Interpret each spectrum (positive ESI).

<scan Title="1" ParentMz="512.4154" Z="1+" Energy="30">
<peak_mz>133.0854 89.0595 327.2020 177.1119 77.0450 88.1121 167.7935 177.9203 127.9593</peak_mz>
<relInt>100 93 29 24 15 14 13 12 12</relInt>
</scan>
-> Fragments: 177.1119 C8H17O4+, 133.0854 C6H13O3+, 89.0595 C4H9O2+. Likely formula C26H54O8 ([M+NH4]+, ion C26H58NO8+). Confidence 0.94. It comes off at 21.8 min.
Ranked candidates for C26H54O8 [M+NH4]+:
Dodecylheptaglycol, CCCCCCCCCCCCOCCOCCOCCOCCOCCOCCOCCO, p=0.30
CCCCCCCCCCC(C)OCCOCCOCCOCCOCCOCCOCCO (in silico), p=0.05
not listed, p=0.65

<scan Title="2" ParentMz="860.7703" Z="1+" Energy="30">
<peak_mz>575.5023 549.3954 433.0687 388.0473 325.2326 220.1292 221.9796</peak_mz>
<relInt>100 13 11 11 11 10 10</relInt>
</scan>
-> triacylglycerol; TG 51:3; C54H98O6; [M+NH4]+. It comes off at 21.8 min.

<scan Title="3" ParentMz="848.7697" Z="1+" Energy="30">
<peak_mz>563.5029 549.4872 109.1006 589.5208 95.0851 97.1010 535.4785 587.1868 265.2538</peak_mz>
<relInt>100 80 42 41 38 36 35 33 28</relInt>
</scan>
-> Lipid: TG 50:2 (C53H98O6, [M+NH4]+). It comes off at 21.8 min.

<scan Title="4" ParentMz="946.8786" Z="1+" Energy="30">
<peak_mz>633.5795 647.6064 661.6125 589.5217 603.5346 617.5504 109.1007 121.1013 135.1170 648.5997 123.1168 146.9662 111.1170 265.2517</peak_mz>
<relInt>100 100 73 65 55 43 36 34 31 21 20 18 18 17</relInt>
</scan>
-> Assigned ions: 661.6125 C43H81O4+, 633.5795 C41H77O4+. Lipid: TG 57:2 (C60H112O6, [M+NH4]+). It comes off at 21.8 min.

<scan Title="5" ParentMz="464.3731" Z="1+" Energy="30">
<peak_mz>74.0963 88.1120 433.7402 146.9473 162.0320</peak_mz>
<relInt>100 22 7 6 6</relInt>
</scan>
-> Fragments: 88.1120 C5H14N+, 74.0963 C4H12N+. Ion formula C28H50NO4+; adduct and structure open. Confidence 0.93. It comes off at 21.8 min.

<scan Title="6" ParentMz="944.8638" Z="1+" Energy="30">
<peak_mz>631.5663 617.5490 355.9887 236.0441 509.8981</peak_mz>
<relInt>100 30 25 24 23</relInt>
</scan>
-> Peaks explained: 631.5663 C41H75O4+, 617.5490 C40H73O4+. Likely formula C60H110O6 ([M+NH4]+, ion C60H114NO6+). Confidence 0.96. It comes off at 21.8 min.

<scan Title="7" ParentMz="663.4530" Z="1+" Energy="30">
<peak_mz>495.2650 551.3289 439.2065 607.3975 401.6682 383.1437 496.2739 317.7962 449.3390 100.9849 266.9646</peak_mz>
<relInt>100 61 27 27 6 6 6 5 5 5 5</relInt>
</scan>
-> C42H63O4P, seen as [M+H]+. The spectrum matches Tris(2,4-di-tert-butylphenyl)phosphate, CC(C)(C)c1ccc(OP(=O)(Oc2ccc(C(C)(C)C)cc2C(C)(C)C)Oc2ccc(C(C)(C)C)cc2C(C)(C)C)c(C(C)(C)C)c1 (MSI level 2). It comes off at 21.8 min.

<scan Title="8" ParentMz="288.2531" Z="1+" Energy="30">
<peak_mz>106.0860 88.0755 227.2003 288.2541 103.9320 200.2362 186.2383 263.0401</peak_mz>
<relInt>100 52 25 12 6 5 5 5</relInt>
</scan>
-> Main product ions: 227.2003 C14H27O2+, 106.0860 C4H12NO2+, 88.0755 C4H10NO+. Lauryl diethanolamide, CCCCCCCCCCCC(=O)N(CCO)CCO or a close isomer (C16H33NO3, [M+H]+). Likely class: Fatty Acyls. Confidence 0.98. It comes off at 21.8 min.
Ranked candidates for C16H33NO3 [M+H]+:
Lauryl diethanolamide, CCCCCCCCCCCC(=O)N(CCO)CCO, p=0.16
not listed, p=0.84

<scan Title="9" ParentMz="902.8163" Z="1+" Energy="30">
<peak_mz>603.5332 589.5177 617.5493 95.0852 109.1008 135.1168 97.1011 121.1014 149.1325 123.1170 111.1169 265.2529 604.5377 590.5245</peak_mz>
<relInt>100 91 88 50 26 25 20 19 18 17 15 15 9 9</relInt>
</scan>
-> Fragment formulas: 617.5493 C40H73O4+, 603.5332 C39H71O4+, 589.5177 C38H69O4+, 135.1168 C10H15+, 109.1008 C8H13+, 95.0852 C7H11+. Lipid: TG 54:3 (C57H104O6, [M+NH4]+). It comes off at 21.8 min.

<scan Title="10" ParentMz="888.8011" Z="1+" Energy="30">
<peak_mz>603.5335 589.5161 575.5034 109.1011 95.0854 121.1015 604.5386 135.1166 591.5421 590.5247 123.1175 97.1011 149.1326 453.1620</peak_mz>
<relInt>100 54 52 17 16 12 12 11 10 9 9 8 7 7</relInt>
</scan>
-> Fragments: 603.5335 C39H71O4+, 589.5161 C38H69O4+. Level 3: TG 53:3 | C56H102O6 | [M+NH4]+. It comes off at 21.8 min.

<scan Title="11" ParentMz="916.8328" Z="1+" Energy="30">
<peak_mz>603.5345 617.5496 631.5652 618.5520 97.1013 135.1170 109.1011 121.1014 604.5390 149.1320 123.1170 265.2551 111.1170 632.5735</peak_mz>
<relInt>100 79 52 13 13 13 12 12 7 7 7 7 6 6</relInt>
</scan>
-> Assigned ions: 631.5652 C41H75O4+, 617.5496 C40H73O4+, 603.5345 C39H71O4+. Level 3: TG 55:3 | C58H106O6 | [M+NH4]+. Sum composition; the individual chains are not resolved. It comes off at 21.8 min.

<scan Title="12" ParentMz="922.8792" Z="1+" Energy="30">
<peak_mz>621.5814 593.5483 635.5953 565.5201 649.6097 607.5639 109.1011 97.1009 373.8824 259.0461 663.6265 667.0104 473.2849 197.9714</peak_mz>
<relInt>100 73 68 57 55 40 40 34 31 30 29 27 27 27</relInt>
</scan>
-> Main product ions: 649.6097 C42H81O4+, 635.5953 C41H79O4+, 621.5814 C40H77O4+, 593.5483 C38H73O4+. Lipid: TG 55:0 (C58H112O6, [M+NH4]+). Sum composition; the individual chains are not resolved. It comes off at 21.8 min.

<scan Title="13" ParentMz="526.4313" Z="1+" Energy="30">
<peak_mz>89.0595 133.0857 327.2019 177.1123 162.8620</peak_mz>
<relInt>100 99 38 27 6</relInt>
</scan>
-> Likely formula C27H56O8 ([M+NH4]+, ion C27H60NO8+). Confidence 0.99. It comes off at 21.8 min.
Ranked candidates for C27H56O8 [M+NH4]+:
CCCCCCCCCCCCCOCCOCCOCCOCCOCCOCCOCCO, p=0.19
CCCCCCCCCCCC(C)OCCOCCOCCOCCOCCOCCOCCO (in silico), p=0.10
not listed, p=0.71

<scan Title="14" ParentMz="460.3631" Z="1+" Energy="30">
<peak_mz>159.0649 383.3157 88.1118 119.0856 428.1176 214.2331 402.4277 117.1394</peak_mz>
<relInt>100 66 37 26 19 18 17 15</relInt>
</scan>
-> Main product ions: 383.3157 C23H43O4+, 159.0649 C7H11O4+, 119.0856 C9H11+. Ion formula C25H50NO6+; adduct and structure open. Confidence 0.96. It comes off at 21.8 min.

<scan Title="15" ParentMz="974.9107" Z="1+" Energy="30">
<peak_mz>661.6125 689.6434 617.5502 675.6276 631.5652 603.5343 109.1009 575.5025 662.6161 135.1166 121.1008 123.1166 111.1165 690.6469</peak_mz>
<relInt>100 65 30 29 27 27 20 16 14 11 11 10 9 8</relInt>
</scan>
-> Main product ions: 689.6434 C45H85O4+, 661.6125 C43H81O4+. [M+NH4]+ of TG 59:2, C62H116O6 (rule-based lipid annotation). It comes off at 21.9 min.

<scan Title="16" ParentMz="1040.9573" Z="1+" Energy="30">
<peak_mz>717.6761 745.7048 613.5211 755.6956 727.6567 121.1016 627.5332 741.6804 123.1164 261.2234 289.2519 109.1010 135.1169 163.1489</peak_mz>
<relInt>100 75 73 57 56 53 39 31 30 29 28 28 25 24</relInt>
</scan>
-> Fragments: 745.7048 C49H93O4+, 727.6567 C48H87O4+, 717.6761 C47H89O4+, 121.1016 C9H13+. Ion formula C67H126NO6+; adduct and structure open. Confidence 1.00. It comes off at 21.9 min.

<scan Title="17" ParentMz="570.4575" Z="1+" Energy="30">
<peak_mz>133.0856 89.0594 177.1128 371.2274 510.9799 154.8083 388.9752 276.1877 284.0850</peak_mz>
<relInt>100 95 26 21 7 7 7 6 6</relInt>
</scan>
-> Peaks explained: 133.0856 C6H13O3+, 89.0594 C4H9O2+. Likely formula C29H60O9 ([M+NH4]+, ion C29H64NO9+). Confidence 0.94. It comes off at 21.9 min.
Ranked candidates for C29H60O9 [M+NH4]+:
CCCCCCCCCCCC(C)OCCOCCOCCOCCOCCOCCOCCOCCO, p=0.26
CCCCCCCCCCCCCOCCOCCOCCOCCOCCOCCOCCOCCO, p=0.14
CCCCCCCCCCC(CC)OCCOCCOCCOCCOCCOCCOCCOCCO (in silico), p=0.04
CCCCCCC(CCCCCC)OCCOCCOCCOCCOCCOCCOCCOCCO (in silico), p=0.03
not listed, p=0.53

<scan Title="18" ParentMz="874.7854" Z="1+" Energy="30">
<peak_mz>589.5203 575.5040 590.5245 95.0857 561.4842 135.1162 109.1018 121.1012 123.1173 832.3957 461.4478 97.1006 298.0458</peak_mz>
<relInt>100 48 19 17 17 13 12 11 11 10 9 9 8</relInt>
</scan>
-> Peaks explained: 135.1162 C10H15+, 123.1173 C9H15+, 121.1012 C9H13+, 109.1018 C8H13+, 97.1006 C7H13+, 95.0857 C7H11+. triacylglycerol; TG 52:3; C55H100O6; [M+NH4]+. It comes off at 21.9 min.

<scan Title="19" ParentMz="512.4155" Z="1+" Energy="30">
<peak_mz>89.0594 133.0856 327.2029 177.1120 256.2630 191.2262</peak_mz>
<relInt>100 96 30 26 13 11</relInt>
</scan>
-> Peaks explained: 133.0856 C6H13O3+, 89.0594 C4H9O2+. Likely formula C26H54O8 ([M+NH4]+, ion C26H58NO8+). Confidence 0.96. It comes off at 21.9 min.
Ranked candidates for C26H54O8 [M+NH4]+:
Dodecylheptaglycol, CCCCCCCCCCCCOCCOCCOCCOCCOCCOCCOCCO, p=0.30
CCCCCCCCCCC(C)OCCOCCOCCOCCOCCOCCOCCO (in silico), p=0.05
not listed, p=0.65

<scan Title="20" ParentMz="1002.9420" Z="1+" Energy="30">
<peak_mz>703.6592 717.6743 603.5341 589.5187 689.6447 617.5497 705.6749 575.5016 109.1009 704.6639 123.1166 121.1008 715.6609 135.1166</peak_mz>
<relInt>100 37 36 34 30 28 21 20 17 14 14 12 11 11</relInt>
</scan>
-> Main product ions: 717.6743 C47H89O4+, 703.6592 C46H87O4+, 603.5341 C39H71O4+, 589.5187 C38H69O4+. [M+NH4]+ of TG 61:2, C64H120O6 (rule-based lipid annotation). It comes off at 21.9 min.

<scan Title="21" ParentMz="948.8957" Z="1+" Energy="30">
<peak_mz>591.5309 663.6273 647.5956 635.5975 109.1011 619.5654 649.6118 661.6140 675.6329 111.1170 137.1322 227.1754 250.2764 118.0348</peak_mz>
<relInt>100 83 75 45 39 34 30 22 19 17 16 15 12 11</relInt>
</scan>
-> Fragment formulas: 663.6273 C43H83O4+, 647.5956 C42H79O4+, 635.5975 C41H79O4+. triacylglycerol; TG 57:1; C60H114O6; [M+NH4]+. It comes off at 21.9 min.

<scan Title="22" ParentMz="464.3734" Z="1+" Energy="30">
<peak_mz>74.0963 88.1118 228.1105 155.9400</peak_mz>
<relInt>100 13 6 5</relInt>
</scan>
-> Peaks explained: 88.1118 C5H14N+, 74.0963 C4H12N+. Ion formula C28H50NO4+; adduct and structure open. Confidence 0.94. It comes off at 21.9 min.

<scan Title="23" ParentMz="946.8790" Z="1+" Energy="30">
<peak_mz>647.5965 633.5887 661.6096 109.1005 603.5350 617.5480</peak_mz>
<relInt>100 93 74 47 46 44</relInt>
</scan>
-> Peaks explained: 661.6096 C43H81O4+, 647.5965 C42H79O4+, 109.1005 C8H13+. Likely formula C60H112O6 ([M+NH4]+, ion C60H116NO6+). Confidence 0.98. It comes off at 21.9 min.

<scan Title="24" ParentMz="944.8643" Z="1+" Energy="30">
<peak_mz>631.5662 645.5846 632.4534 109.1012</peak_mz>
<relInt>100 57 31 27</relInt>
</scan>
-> Peaks explained: 631.5662 C41H75O4+, 109.1012 C8H13+. Likely formula C60H110O6 ([M+NH4]+, ion C60H114NO6+). Confidence 0.92. It comes off at 21.9 min.

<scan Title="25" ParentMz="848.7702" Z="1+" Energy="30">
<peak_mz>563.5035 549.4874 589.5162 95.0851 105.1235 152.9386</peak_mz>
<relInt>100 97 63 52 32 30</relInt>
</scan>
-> Fragment formulas: 563.5035 C36H67O4+, 549.4874 C35H65O4+. triacylglycerol; TG 50:2; C53H98O6; [M+NH4]+. It comes off at 21.9 min.

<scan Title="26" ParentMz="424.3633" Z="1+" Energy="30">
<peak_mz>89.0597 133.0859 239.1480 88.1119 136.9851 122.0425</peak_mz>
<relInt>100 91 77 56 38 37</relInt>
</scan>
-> Ion formula C22H50NO6+; adduct and structure open. Likely class: Organooxygen compounds. Confidence 0.98. It comes off at 21.9 min.

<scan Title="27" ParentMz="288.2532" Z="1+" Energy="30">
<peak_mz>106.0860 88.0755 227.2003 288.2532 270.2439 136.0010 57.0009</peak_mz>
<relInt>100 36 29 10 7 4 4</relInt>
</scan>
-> Lauryl diethanolamide, CCCCCCCCCCCC(=O)N(CCO)CCO or a close isomer (C16H33NO3, [M+H]+). Confidence 0.99. It comes off at 21.9 min.
Ranked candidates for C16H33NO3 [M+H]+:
Lauryl diethanolamide, CCCCCCCCCCCC(=O)N(CCO)CCO, p=0.16
not listed, p=0.84

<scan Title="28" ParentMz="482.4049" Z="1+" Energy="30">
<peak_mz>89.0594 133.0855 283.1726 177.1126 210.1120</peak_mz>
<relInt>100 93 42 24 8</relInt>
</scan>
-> Likely formula C25H52O7 ([M+NH4]+, ion C25H56NO7+). Confidence 0.93. It comes off at 21.9 min.
Ranked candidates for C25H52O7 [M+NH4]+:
CCCCCCCCCCCCCOCCOCCOCCOCCOCCOCCO, p=0.28
CCCCCCCCCCCC(C)OCCOCCOCCOCCOCCOCCO (in silico), p=0.06
not listed, p=0.66

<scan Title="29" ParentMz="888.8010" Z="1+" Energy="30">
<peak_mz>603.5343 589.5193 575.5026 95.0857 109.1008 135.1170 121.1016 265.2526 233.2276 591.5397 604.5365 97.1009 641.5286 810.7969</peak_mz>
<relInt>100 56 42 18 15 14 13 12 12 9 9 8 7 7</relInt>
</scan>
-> Assigned ions: 603.5343 C39H71O4+, 589.5193 C38H69O4+, 575.5026 C37H67O4+, 95.0857 C7H11+. Lipid: TG 53:3 (C56H102O6, [M+NH4]+). It comes off at 21.9 min.

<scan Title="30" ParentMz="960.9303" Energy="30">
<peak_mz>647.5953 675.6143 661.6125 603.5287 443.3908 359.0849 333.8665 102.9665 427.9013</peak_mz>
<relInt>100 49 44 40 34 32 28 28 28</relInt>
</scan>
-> Unknown. It comes off at 21.9 min.

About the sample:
Source: Caenorhabditis elegans
Acquired on: Thermo Orbitrap ID-X Tribrid
Study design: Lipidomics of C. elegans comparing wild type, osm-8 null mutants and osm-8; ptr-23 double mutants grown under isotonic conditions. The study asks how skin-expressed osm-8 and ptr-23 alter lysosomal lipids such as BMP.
Material: whole worms (day 1 adults)
Genotype: wild type
Method: positive mode lipidomics, C18
Medium: NGM plates with OP50, 51 mM NaCl
Time: day 1 adult
Dataset: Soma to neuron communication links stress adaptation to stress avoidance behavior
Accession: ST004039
